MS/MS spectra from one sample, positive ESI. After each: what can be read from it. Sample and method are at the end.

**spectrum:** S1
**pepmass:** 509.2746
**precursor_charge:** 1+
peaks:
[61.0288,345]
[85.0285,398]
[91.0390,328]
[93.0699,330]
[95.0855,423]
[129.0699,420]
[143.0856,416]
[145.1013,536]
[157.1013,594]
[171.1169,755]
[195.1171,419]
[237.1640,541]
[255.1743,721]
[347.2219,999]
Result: Composition C27H41O9+; not identified further. (p = 0.97). RT = 2.7 min.
Assigned peaks: 61.0288 C2H5O2+; 85.0285 C4H5O2+; 91.0390 C3H7O3+; 93.0699 C7H9+; 95.0855 C7H11+; 129.0699 C10H9+; 143.0856 C11H11+; 157.1013 C12H13+; 171.1169 C13H15+; 195.1171 C15H15+; 237.1640 C18H21+; 255.1743 C18H23O+; 347.2219 C21H31O4+

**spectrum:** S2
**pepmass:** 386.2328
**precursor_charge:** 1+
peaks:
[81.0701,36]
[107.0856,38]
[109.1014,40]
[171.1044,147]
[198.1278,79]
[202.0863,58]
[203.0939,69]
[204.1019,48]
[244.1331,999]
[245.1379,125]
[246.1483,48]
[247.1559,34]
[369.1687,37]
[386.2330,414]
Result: Composition C23H32NO4+; not identified further. (p = 0.99). RT = 2.8 min.
Assigned peaks: 171.1044 C12H13N+•; 198.1278 C14H16N+; 202.0863 C12H12NO2+; 204.1019 C12H14NO2+; 244.1331 C15H18NO2+; 246.1483 C15H20NO2+; 386.2330 precursor

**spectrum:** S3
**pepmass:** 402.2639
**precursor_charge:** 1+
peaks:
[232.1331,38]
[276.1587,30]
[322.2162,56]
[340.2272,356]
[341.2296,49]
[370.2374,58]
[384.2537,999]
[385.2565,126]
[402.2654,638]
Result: C24H36NO4+; most likely C24H35NO4 as [M+H]+. No structure assigned. (p = 0.84). RT = 2.8 min.
Assigned peaks: 322.2162 C22H28NO+; 340.2272 C22H30NO2+; 370.2374 C23H32NO3+; 384.2537 C24H34NO3+; 402.2654 precursor

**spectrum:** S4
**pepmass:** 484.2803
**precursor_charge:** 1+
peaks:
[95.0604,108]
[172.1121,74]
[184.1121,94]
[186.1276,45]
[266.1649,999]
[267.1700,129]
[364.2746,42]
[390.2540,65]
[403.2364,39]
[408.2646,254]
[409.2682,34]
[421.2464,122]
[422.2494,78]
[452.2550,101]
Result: Composition C27H38N3O5+; not identified further. Another ion of the same compound would help confirm this. (p = 0.95). RT = 2.8 min.
Assigned peaks: 95.0604 C5H7N2+; 172.1121 C12H14N+; 184.1121 C13H14N+; 186.1276 C13H16N+; 266.1649 C17H20N3+; 364.2746 C24H34N3+; 390.2540 C25H32N3O+; 408.2646 C25H34N3O2+; 452.2550 C26H34N3O4+

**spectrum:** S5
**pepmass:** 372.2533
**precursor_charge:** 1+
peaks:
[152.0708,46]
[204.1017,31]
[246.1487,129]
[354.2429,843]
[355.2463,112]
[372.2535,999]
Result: C23H34NO3+; most likely C23H33NO3 as [M+H]+. No structure assigned. (p = 0.92). RT = 2.8 min.
Assigned peaks: 152.0708 C8H10NO2+; 246.1487 C15H20NO2+; 354.2429 C23H32NO2+; 372.2535 precursor

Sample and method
Source given for the study: environmental samples
Instrument: Q Exactive
Preparation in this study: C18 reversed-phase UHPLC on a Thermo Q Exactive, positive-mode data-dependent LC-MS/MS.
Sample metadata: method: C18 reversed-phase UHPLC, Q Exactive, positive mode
Title: EMP 500 Metabolomics
Tags: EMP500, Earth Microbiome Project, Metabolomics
